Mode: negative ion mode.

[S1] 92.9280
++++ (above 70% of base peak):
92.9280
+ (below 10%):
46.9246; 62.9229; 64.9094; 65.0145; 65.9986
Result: Not annotated. Retention time: 208 s. CE 77.

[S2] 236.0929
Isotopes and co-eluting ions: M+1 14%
++++ (above 70% of base peak):
88.0404 [C3H6NO2-]
+++ (30-70%):
236.0930 [precursor]
++ (10-30%):
147.0454 [C9H7O2- (piece *C(Cc1ccccc1)C(=O)O)]
+ (below 10%):
71.0138 [C3H3O2-]; 164.0718 [C9H10NO2-]
Result: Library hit: N-lactoyl-phenylalanine; C12H15NO4; [M-H]-; N(=C(O)C(C)O)C(Cc1ccccc1)C(=O)O. (Organic acids and derivatives / Carboxylic acids and derivatives). Retention time: 212 s. CE 77.

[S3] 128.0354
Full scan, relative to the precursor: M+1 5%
++++ (above 70% of base peak):
128.0355 [precursor]
+ (below 10%):
41.9986 [CNO-]; 42.0543; 43.0277; 45.9935; 50.8960; 52.0194 [C3H2N-]; 52.0763; 57.0345 [C3H5O-]; 72.9431; 82.0300 [C4H4NO-]; 83.9916; 84.0455 [C4H6NO-]; 96.1107
Result: Composition C5H6NO3-; not identified further. Confidence 1.00. Retention time: 217 s. CE 77.

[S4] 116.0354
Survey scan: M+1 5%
++++ (above 70% of base peak):
59.0139 [C2H3O2-]
++ (10-30%):
41.9985 [CNO-]; 72.0173; 72.0456 [C3H6NO-]; 74.0249 [C2H4NO2-]; 98.0249 [C4H4NO2-]; 116.0354 [precursor]
+ (below 10%):
41.0033 [C2HO-]; 43.0190; 71.0139; 73.0295 [C3H5O2-]; 99.9257
Result: Composition C4H6NO3-; not identified further. Confidence 1.00. Retention time: 220 s. CE 77.

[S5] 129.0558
++++ (above 70% of base peak):
59.0139 [C2H3O2-]
+++ (30-70%):
57.0346 [C3H5O-]; 129.0558 [precursor]
++ (10-30%):
45.9935; 60.0091; 85.0295 [C4H5O2-]
+ (below 10%):
41.0034 [C2HO-]; 68.0141; 70.9460; 71.0139 [C3H3O2-]; 85.0660; 92.9279; 111.0452 [C6H7O2-]
Result: C6H9O3-; most likely C6H10O3 as [M-H]-. No structure assigned. Confidence 0.99. Retention time: 220 s. CE 77.
Structure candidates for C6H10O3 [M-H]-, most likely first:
- 4-Acetylbutyric acid, CC(=O)CCCC(=O)O, p=0.42
- 6-hydroxyhexane-2,4-dione, CC(=O)CC(=O)CCO, p=0.06
- 3-Oxobutyl acetate, CC(=O)CCOC(C)=O, p=0.04
- something else, p=0.48

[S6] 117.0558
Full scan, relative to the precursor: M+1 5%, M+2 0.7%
++++ (above 70% of base peak):
59.0139 [C2H3O2-]
+++ (30-70%):
117.0558 [precursor]
+ (below 10%):
41.0033
Result: Composition C5H9O3-; not identified further. Confidence 1.00. Retention time: 220 s. CE 77.

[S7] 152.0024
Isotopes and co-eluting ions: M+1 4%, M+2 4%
++++ (above 70% of base peak):
152.0024 [precursor]
+++ (30-70%):
79.9574
++ (10-30%):
106.9809 [C2H3O3S-]
+ (below 10%):
60.0455; 80.9652 [HO3S-]; 88.0404 [C3H6NO2-]; 94.9252
Result: Composition C3H6NO4S-; not identified further. Class: Organic sulfonic acids and derivatives. Possibly formed in the source. Confidence 1.00. Retention time: 221 s. CE 77.

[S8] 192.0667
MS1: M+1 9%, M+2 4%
++++ (above 70% of base peak):
74.0248 [C2H4NO2- glycinate]
+ (below 10%):
192.0668 [precursor]
Result: C10H11NO3, seen as [M-H]-; assigned to Phenylacetylglycine, O=C(O)CNC(=O)Cc1ccccc1. Confidence 0.93. Retention time: 222 s. CE 77.
Structure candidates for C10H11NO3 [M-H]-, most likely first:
- Phenylacetylglycine, O=C(O)CNC(=O)Cc1ccccc1, p=0.93
- something else, p=0.07

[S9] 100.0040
++++ (above 70% of base peak):
41.9985 [CNO-]; 42.9997; 100.0041 [precursor]
+++ (30-70%):
72.9931 [C2HO3-]
++ (10-30%):
56.0143 [C2H2NO-]
+ (below 10%):
41.0056; 41.0121; 57.0345; 61.9884
Result: C3H2NO3-; most likely C3H3NO3 as [M-H]-. No structure assigned. Confidence 0.97. Retention time: 224 s. CE 77.
Structure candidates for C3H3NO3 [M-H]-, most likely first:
- 4-hydroxy-2H-1,2-oxazol-5-one, O=c1o[nH]cc1O, p=0.12
- 2,4-Oxazolidinedione, O=C1COC(=O)N1, p=0.11
- 2-cyano-2-hydroxyacetic acid, N#CC(O)C(=O)O (in silico), p=0.05
- 1,3-oxazole-4,5-diol, Oc1ncoc1O, p=0.04
- 3-oxoaziridine-2-carboxylic acid, O=C(O)C1NC1=O, p=0.04
- something else, p=0.64

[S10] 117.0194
++++ (above 70% of base peak):
59.0139 [C2H3O2-]
+ (below 10%):
41.0033 [C2HO-]; 43.0189; 71.0139; 72.0173; 73.0296 [C3H5O2-]; 99.9258; 117.0195 [precursor]
Result: Composition C4H5O4-; not identified further. Confidence 1.00. Retention time: 225 s. CE 77.

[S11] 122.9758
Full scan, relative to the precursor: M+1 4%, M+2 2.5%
++++ (above 70% of base peak):
79.9574; 122.9759 [precursor]
+++ (30-70%):
94.9808 [CH3O3S-]
++ (10-30%):
61.0206
+ (below 10%):
41.9985; 64.9704; 67.0302
Result: C2H3O4S-; most likely C2H4O4S as [M-H]-. No structure assigned. Class: Organic sulfonic acids and derivatives. Confidence 0.98. Retention time: 225 s. CE 77.
Structure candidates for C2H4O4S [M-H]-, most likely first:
- Sulfoacetaldehyde, O=CCS(=O)(=O)O, p=0.48
- oxirane-2-sulfonic acid, O=S(=O)(O)C1CO1, p=0.04
- something else, p=0.48

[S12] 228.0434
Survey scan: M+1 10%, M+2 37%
++++ (above 70% of base peak):
74.0248 [C2H4NO2- glycinate]
++ (10-30%):
192.0665 [C10H10NO3-]
+ (below 10%):
59.9225; 61.9884; 97.0411; 99.1083; 137.1065; 170.2061
Result: C10H11NO3, seen as [M+Cl]-; assigned to Phenylacetylglycine, O=C(O)CNC(=O)Cc1ccccc1. Class: Carboxylic acids and derivatives. Confidence 0.95. Retention time: 225 s. CE 77.
Structure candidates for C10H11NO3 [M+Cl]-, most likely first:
- Phenylacetylglycine, O=C(O)CNC(=O)Cc1ccccc1, p=0.95
- something else, p=0.05

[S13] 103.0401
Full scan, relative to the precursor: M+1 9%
++++ (above 70% of base peak):
103.0401 [precursor]
+++ (30-70%):
57.0346 [C3H5O-]
+ (below 10%):
59.0139 [C2H3O2-]; 73.0295; 85.0296 [C4H5O2-]; 101.0244
Result: Composition C4H7O3-; not identified further. Confidence 1.00. Retention time: 228 s. CE 77.

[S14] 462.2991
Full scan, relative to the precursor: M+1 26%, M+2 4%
++++ (above 70% of base peak):
78.9591 [O3P-]
+++ (30-70%):
462.2989 [precursor]
++ (10-30%):
140.0119 [C2H7NO4P-]; 196.0381 [C5H11NO5P-]; 265.2537 [C18H33O-]
+ (below 10%):
61.9884; 401.2457
Result: C23H45NO6P-; most likely C23H46NO6P as [M-H]-. No structure assigned. Class: Glycerophospholipids. Confidence 1.00. Retention time: 231 s. CE 77.

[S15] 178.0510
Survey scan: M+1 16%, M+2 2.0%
++++ (above 70% of base peak):
134.0613 [C8H8NO-]; 178.0513 [precursor]
+++ (30-70%):
61.9884
++ (10-30%):
66.0098; 78.9592; 92.9282; 119.9473; 136.1080
+ (below 10%):
53.9000; 66.0432; 120.9698
Result: Composition C9H8NO3-; not identified further. Class: Benzene and substituted derivatives. Confidence 0.99. Retention time: 232 s. CE 77.

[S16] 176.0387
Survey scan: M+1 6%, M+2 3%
++++ (above 70% of base peak):
46.9961 [CH3S-]
+++ (30-70%):
98.0248 [C4H4NO2-]
++ (10-30%):
84.0455 [C4H6NO-]; 128.0355 [C5H6NO3-]; 176.0388 [precursor]
+ (below 10%):
70.0301 [C3H4NO-]; 98.0614
Result: [M-H]- of N-formyl-l-methionine (C6H11NO3S); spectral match. CSCCC(N=CO)C(=O)O A positional isomer or stereoisomer could give the same spectrum. Belongs to Carboxylic acids and derivatives. Retention time: 236 s. CE 77.

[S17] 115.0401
++++ (above 70% of base peak):
71.0139 [C3H3O2-]
++ (10-30%):
41.0033 [C2HO-]
+ (below 10%):
43.0189 [C2H3O-]; 44.9982 [CHO2-]; 71.0503; 72.0173; 87.0088; 115.0402 [precursor]
Result: Composition C5H7O3-; not identified further. Confidence 1.00. Retention time: 239 s. CE 77.

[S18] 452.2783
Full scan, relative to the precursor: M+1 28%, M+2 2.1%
++++ (above 70% of base peak):
255.2336 [C16H31O2-]
++ (10-30%):
78.9591 [O3P-]; 196.0381 [C5H11NO5P-]
+ (below 10%):
140.0120 [C2H7NO4P-]; 214.0489; 256.2373; 452.2784 [precursor]
Result: Level 3: LPE 16:0 | C21H44NO7P | [M-H]-. Retention time: 242 s. CE 77.

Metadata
Species: Mus musculus
Acquired on: Thermo orbitrap exploris 240
Preparation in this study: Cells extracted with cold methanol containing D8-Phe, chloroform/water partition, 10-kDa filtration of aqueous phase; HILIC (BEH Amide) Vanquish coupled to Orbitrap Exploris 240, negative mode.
Time: 24 h
Treatment: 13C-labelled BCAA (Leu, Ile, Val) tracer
Genotype: MBC knockout
Material: differentiated brown adipocytes
This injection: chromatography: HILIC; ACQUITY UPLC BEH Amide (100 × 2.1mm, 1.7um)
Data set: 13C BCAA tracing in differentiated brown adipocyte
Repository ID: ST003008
